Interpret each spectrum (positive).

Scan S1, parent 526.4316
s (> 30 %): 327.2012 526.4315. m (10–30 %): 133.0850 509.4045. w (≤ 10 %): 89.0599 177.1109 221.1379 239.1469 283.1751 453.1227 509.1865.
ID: Likely formula C27H56O8 ([M+NH4]+, ion C27H60NO8+). Retention time: 2.0 min.
Peak formulas, by exact mass: 283.1751 = C12H27O7+; 327.2012 = C14H31O8+; 509.4045 = C27H57O8+ (NH3 lost); 526.4315 = precursor

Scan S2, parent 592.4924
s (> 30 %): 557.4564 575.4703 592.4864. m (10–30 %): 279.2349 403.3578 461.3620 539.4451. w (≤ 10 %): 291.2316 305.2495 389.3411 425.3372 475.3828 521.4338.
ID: Likely formula C36H62O5 ([M+NH4]+, ion C36H66NO5+). Retention time: 2.6 min.
Peak formulas, by exact mass: 389.3411 = C26H45O2+; 403.3578 = C27H47O2+; 461.3620 = C29H49O4+; 521.4338 = C36H57O2+ (H9NO3 lost); 539.4451 = C36H59O3+ (2 H2O + NH3 lost); 557.4564 = C36H61O4+ (H2O + NH3 lost); 592.4864 = precursor

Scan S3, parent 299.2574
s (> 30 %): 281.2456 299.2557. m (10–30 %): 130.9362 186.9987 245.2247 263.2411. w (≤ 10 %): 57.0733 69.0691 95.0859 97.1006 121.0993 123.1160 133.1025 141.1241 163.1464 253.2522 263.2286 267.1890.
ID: Likely formula C18H34O3 ([M+H]+, ion C18H35O3+). Retention time: 1.1 min.
Ranked candidates for C18H34O3 [M+H]+: 10-Oxooctadecanoic acid, CCCCCCCCC(=O)CCCCCCCCC(=O)O 0.16; FA 18:1+1O, CCCCCCCCC1OC1CCCCCCCC(=O)O 0.07; 9-Oxooctadecanoic acid, CCCCCCCCCC(=O)CCCCCCCC(=O)O 0.04; 8-oxo-octadecanoic acid, CCCCCCCCCCC(=O)CCCCCCC(=O)O 0.04; none of these 0.69
Peak formulas, by exact mass: 69.0691 = C5H9+; 95.0859 = C7H11+; 123.1160 = C9H15+; 245.2247 = C18H29+ (3 H2O lost); 253.2522 = C17H33O+ (CH2O2 lost); 281.2456 = C18H33O2+ (H2O lost); 299.2557 = precursor

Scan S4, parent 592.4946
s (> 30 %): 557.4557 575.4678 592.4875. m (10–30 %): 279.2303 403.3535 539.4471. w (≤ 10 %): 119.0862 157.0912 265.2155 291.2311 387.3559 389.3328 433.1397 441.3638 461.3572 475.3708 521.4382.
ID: Likely formula C36H62O5 ([M+NH4]+, ion C36H66NO5+). Retention time: 3.0 min.
Peak formulas, by exact mass: 265.2155 = C17H29O2+; 279.2303 = C18H31O2+; 291.2311 = C19H31O2+; 539.4471 = C36H59O3+ (2 H2O + NH3 lost); 557.4557 = C36H61O4+ (H2O + NH3 lost); 575.4678 = C36H63O5+ (NH3 lost); 592.4875 = precursor

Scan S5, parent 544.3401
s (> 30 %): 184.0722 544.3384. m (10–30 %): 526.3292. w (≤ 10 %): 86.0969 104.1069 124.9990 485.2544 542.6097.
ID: Lipid: LPC 20:4 (C28H50NO7P, [M+H]+). Retention time: 1.3 min.
Peak formulas, by exact mass: 104.1069 = C5H14NO+; 124.9990 = C2H6O4P+; 184.0722 = C5H15NO4P+; 526.3292 = C28H49NO6P+ (H2O lost); 544.3384 = precursor

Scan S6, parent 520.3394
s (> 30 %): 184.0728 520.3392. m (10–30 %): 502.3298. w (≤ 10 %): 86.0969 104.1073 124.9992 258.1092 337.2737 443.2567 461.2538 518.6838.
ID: Fragments are those of a lysophosphatidylcholine. Mass fits LPC 18:2, C26H50NO7P, as [M+H]+. The chain is known only by its carbons and double bonds. Retention time: 1.4 min.
Peak formulas, by exact mass: 86.0969 = C5H12N+; 104.1073 = C5H14NO+; 124.9992 = C2H6O4P+; 184.0728 = C5H15NO4P+; 337.2737 = C21H37O3+; 502.3298 = C26H49NO6P+ (H2O lost); 520.3392 = precursor

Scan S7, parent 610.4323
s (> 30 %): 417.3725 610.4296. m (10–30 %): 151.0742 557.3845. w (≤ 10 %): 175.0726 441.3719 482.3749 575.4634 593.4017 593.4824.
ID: Likely formula C34H56O8 ([M+NH4]+, ion C34H60NO8+). Retention time: 3.1 min.
Ranked candidates for C34H56O8 [M+NH4]+: Cc1c(OC2OC(C(=O)O)C(O)C(O)C2O)cc2c(c1C)OC(C)(CCCC(C)CCCC(C)CCCC(C)C)CC2 (in silico) 0.19; none of these 0.81
Peak formulas, by exact mass: 151.0742 = C9H11O2+; 417.3725 = C28H49O2+; 441.3719 = C30H49O2+; 482.3749 = C32H50O3+•; 557.3845 = C34H53O6+ (2 H2O + NH3 lost); 593.4017 = C34H57O8+ (NH3 lost); 610.4296 = precursor

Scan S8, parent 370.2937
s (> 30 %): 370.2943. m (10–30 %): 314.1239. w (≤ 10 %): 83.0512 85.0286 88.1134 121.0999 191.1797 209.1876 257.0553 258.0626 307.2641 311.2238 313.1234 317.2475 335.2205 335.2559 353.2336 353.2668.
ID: Lipid: CAR 14:1 (C21H39NO4, [M+H]+). Retention time: 0.8 min.
Peak formulas, by exact mass: 85.0286 = C4H5O2+; 191.1797 = C14H23+; 307.2641 = C20H35O2+ (CH5NO2 lost); 317.2475 = C21H33O2+ (2 H2O + NH3 lost); 335.2559 = C21H35O3+ (H2O + NH3 lost); 353.2668 = C21H37O4+ (NH3 lost); 370.2943 = precursor

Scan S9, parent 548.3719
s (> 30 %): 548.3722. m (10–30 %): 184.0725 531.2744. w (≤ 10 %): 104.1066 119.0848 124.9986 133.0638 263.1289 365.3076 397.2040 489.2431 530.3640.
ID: Level 3: LPC 20:2 | C28H54NO7P | [M+H]+. Retention time: 1.9 min.
Peak formulas, by exact mass: 104.1066 = C5H14NO+; 119.0848 = C9H11+; 124.9986 = C2H6O4P+; 133.0638 = C9H9O+; 184.0725 = C5H15NO4P+; 548.3722 = precursor

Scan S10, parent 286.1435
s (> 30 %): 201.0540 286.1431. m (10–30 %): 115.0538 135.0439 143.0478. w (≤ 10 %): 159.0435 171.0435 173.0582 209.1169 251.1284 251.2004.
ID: [M+H]+, C17H19NO3, O=C(C=CC=Cc1ccc2c(c1)OCO2)N1CCCCC1, Piperine [level 2]. Retention time: 0.5 min.
Peak formulas, by exact mass: 115.0538 = C9H7+; 135.0439 = C8H7O2+; 159.0435 = C10H7O2+; 171.0435 = C11H7O2+; 201.0540 = C12H9O3+ (*C(=O)C=CC=Cc1ccc2c(c1)OCO2); 286.1431 = precursor

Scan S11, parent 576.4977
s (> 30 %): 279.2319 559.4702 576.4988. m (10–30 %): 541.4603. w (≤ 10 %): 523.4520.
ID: Likely formula C36H62O4 ([M+NH4]+, ion C36H66NO4+). Retention time: 4.4 min.
Peak formulas, by exact mass: 279.2319 = C18H31O2+; 523.4520 = C36H59O2+ (2 H2O + NH3 lost); 541.4603 = C36H61O3+ (H2O + NH3 lost); 559.4702 = C36H63O4+ (NH3 lost); 576.4988 = precursor

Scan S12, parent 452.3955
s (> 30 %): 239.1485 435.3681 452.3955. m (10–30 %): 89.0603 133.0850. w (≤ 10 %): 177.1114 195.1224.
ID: Likely formula C24H50O6 ([M+NH4]+, ion C24H54NO6+). Retention time: 2.6 min.
Ranked candidates for C24H50O6 [M+NH4]+: CCCCCCCCCCCCCCOCCOCCOCCOCCOCCO 0.43; CCCCCCCCCCCCC(C)OCCOCCOCCOCCOCCO (in silico) 0.05; none of these 0.52
Peak formulas, by exact mass: 239.1485 = C10H23O6+; 435.3681 = C24H51O6+ (NH3 lost); 452.3955 = precursor

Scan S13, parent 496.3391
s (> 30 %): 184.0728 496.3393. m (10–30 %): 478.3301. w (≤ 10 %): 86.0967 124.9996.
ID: Composition C24H51NO7P+; not identified further. Retention time: 1.3 min.
Peak formulas, by exact mass: 124.9996 = C2H6O4P+; 184.0728 = C5H15NO4P+; 478.3301 = C24H49NO6P+ (H2O lost); 496.3393 = precursor

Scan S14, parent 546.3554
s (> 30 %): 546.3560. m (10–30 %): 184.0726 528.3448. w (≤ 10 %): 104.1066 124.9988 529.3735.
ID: Lipid: LPC 20:3 (C28H52NO7P, [M+H]+). Retention time: 1.4 min.
Peak formulas, by exact mass: 104.1066 = C5H14NO+; 124.9988 = C2H6O4P+; 184.0726 = C5H15NO4P+; 528.3448 = C28H51NO6P+ (H2O lost); 546.3560 = precursor

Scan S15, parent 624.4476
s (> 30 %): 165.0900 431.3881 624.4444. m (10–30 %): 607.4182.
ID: Likely formula C35H58O8 ([M+NH4]+, ion C35H62NO8+). Retention time: 3.3 min.
Ranked candidates for C35H58O8 [M+NH4]+: Cc1c(C)c2c(c(C)c1OC1OC(C(=O)O)C(O)C(O)C1O)CCC(C)(CCCC(C)CCCC(C)CCCC(C)C)O2 (in silico) 0.23; none of these 0.77
Peak formulas, by exact mass: 165.0900 = C10H13O2+; 431.3881 = C29H51O2+; 607.4182 = C35H59O8+ (NH3 lost); 624.4444 = precursor

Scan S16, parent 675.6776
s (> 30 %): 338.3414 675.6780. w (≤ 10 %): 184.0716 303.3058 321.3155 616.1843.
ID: Composition C44H87N2O2+; not identified further. Retention time: 4.5 min.
Peak formulas, by exact mass: 321.3155 = C22H41O+; 338.3414 = C22H44NO+; 675.6780 = precursor

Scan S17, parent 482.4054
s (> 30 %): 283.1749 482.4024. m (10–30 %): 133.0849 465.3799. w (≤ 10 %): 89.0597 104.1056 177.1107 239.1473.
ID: Likely formula C25H52O7 ([M+NH4]+, ion C25H56NO7+). Likely class: Organooxygen compounds. Retention time: 2.0 min.
Ranked candidates for C25H52O7 [M+NH4]+: CCCCCCCCCCCCCOCCOCCOCCOCCOCCOCCO 0.22; CCCCCCCCCCCC(C)OCCOCCOCCOCCOCCOCCO (in silico) 0.10; none of these 0.68
Peak formulas, by exact mass: 283.1749 = C12H27O7+; 465.3799 = C25H53O7+ (NH3 lost); 482.4024 = precursor

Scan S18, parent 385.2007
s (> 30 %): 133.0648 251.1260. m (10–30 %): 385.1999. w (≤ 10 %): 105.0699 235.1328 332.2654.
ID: Composition C23H29O5+; not identified further. Retention time: 0.9 min.
Peak formulas, by exact mass: 133.0648 = C9H9O+; 251.1260 = C14H19O4+; 385.1999 = precursor

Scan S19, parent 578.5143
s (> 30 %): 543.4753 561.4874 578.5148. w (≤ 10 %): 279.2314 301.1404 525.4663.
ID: Likely formula C36H64O4 ([M+NH4]+, ion C36H68NO4+). Retention time: 4.5 min.
Ranked candidates for C36H64O4 [M+NH4]+: CCCCCCC1C=CC(CCCCCCCC(=O)O)C(C=CCCCCCCCC(=O)O)C1CCCCCC 0.30; CCCCCC=CCC1C(CCCCCC)C=CC(CCCCCCCC(=O)O)C1CCCCCCCC(=O)O 0.13; CCCCCC1C=CC(CCCCCCCCC(=O)O)C(C=CCCCCCCCCC(=O)O)C1CCCCC 0.09; none of these 0.48
Peak formulas, by exact mass: 525.4663 = C36H61O2+ (2 H2O + NH3 lost); 543.4753 = C36H63O3+ (H2O + NH3 lost); 561.4874 = C36H65O4+ (NH3 lost); 578.5148 = precursor

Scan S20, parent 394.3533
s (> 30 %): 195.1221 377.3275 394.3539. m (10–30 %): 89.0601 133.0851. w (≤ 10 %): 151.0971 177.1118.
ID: Likely formula C21H44O5 ([M+NH4]+, ion C21H48NO5+). Likely class: Organooxygen compounds. Retention time: 2.1 min.
Ranked candidates for C21H44O5 [M+NH4]+: 2-[2-[2-(2-tridecoxyethoxy)ethoxy]ethoxy]ethanol, CCCCCCCCCCCCCOCCOCCOCCOCCO 0.26; 2-[2-[2-[2-(11-methyldodecoxy)ethoxy]ethoxy]ethoxy]ethanol, CC(C)CCCCCCCCCCOCCOCCOCCOCCO 0.03; none of these 0.71
Peak formulas, by exact mass: 151.0971 = C6H15O4+; 195.1221 = C8H19O5+; 377.3275 = C21H45O5+ (NH3 lost); 394.3539 = precursor

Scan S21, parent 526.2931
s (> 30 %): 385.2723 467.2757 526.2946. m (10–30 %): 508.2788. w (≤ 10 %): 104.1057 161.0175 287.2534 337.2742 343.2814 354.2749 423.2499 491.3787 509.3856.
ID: [M+H]+ of LPE 22:6, C27H44NO7P (rule-based lipid annotation). Retention time: 1.2 min.
Peak formulas, by exact mass: 337.2742 = C21H37O3+; 385.2723 = C25H37O3+; 467.2757 = C25H42NO5P+•; 508.2788 = C27H43NO6P+ (H2O lost); 526.2946 = precursor

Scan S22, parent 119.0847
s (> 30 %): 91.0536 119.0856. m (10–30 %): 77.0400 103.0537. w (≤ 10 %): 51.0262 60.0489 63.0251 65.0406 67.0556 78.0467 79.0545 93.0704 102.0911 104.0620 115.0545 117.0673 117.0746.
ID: Composition C9H11+; not identified further. Likely class: Benzene and substituted derivatives. Retention time: 0.6 min.
Peak formulas, by exact mass: 78.0467 = C6H6+•; 79.0545 = C6H7+ (C3H4 lost); 91.0536 = C7H7+ (C2H4 lost); 93.0704 = C7H9+ (C2H2 lost); 103.0537 = C8H7+ (CH4 lost); 104.0620 = C8H8+•; 119.0856 = precursor

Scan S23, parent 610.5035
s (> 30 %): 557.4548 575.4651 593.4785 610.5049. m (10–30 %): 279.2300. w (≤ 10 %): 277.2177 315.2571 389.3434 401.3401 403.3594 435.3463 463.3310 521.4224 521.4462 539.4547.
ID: Likely formula C36H64O6 ([M+NH4]+, ion C36H68NO6+). Retention time: 2.0 min.
Peak formulas, by exact mass: 279.2300 = C18H31O2+; 435.3463 = C27H47O4+; 557.4548 = C36H61O4+ (2 H2O + NH3 lost); 575.4651 = C36H63O5+ (H2O + NH3 lost); 593.4785 = C36H65O6+ (NH3 lost); 610.5049 = precursor

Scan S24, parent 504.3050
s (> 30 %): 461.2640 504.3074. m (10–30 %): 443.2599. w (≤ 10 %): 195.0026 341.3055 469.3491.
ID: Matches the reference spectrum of LPE 18:0: C23H48NO7P, ion [M+Na]+. Retention time: 2.5 min.
Peak formulas, by exact mass: 195.0026 = C3H9NaO6P+; 341.3055 = C21H41O3+; 461.2640 = C21H43NaO7P+ (C2H5N lost); 504.3074 = precursor

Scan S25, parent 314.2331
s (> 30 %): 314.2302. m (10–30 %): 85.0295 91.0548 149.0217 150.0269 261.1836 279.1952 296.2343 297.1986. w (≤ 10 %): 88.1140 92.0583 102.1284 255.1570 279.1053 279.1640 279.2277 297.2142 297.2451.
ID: [M+H]+ of CAR 10:1, C17H31NO4 (rule-based lipid annotation). Retention time: 0.5 min.
Peak formulas, by exact mass: 91.0548 = C7H7+; 102.1284 = C6H16N+; 255.1570 = C14H23O4+ (C3H9N lost); 261.1836 = C17H25O2+ (2 H2O + NH3 lost); 279.1952 = C17H27O3+ (H2O + NH3 lost); 314.2302 = precursor

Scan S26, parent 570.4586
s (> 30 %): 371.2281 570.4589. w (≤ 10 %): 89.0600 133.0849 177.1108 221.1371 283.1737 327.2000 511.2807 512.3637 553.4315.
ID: Likely formula C29H60O9 ([M+NH4]+, ion C29H64NO9+). Likely class: Organooxygen compounds. Retention time: 1.9 min.
Ranked candidates for C29H60O9 [M+NH4]+: CCCCCCCCCCCC(C)OCCOCCOCCOCCOCCOCCOCCOCCO 0.23; CCCCCCCCCCCCCOCCOCCOCCOCCOCCOCCOCCOCCO 0.06; CCCCCCC(CCCCCC)OCCOCCOCCOCCOCCOCCOCCOCCO (in silico) 0.03; none of these 0.68
Peak formulas, by exact mass: 89.0600 = C4H9O2+; 133.0849 = C6H13O3+; 177.1108 = C8H17O4+; 327.2000 = C14H31O8+; 371.2281 = C16H35O9+; 553.4315 = C29H61O9+ (NH3 lost); 570.4589 = precursor

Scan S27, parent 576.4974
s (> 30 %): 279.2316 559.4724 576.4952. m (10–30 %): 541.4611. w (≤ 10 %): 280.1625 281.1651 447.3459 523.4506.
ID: Likely formula C36H62O4 ([M+NH4]+, ion C36H66NO4+). Retention time: 3.8 min.
Peak formulas, by exact mass: 279.2316 = C18H31O2+; 523.4506 = C36H59O2+ (2 H2O + NH3 lost); 541.4611 = C36H61O3+ (H2O + NH3 lost); 559.4724 = C36H63O4+ (NH3 lost); 576.4952 = precursor

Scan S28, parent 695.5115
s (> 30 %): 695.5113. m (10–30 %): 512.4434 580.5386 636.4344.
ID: Lipid SM 32:2;O2 (C37H73N2O6P, [M+Na]+); chains and positions are not fixed. Retention time: 4.4 min.
Peak formulas, by exact mass: 636.4344 = C34H64NNaO6P+ (C3H9N lost); 695.5113 = precursor

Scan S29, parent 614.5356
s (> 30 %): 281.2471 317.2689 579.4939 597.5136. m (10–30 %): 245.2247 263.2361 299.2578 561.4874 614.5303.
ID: Likely formula C36H68O6 ([M+NH4]+, ion C36H72NO6+). Retention time: 2.9 min.
Peak formulas, by exact mass: 245.2247 = C18H29+; 263.2361 = C18H31O+; 281.2471 = C18H33O2+; 299.2578 = C18H35O3+; 317.2689 = C18H37O4+; 561.4874 = C36H65O4+ (2 H2O + NH3 lost); 579.4939 = C36H67O5+ (H2O + NH3 lost); 614.5303 = precursor

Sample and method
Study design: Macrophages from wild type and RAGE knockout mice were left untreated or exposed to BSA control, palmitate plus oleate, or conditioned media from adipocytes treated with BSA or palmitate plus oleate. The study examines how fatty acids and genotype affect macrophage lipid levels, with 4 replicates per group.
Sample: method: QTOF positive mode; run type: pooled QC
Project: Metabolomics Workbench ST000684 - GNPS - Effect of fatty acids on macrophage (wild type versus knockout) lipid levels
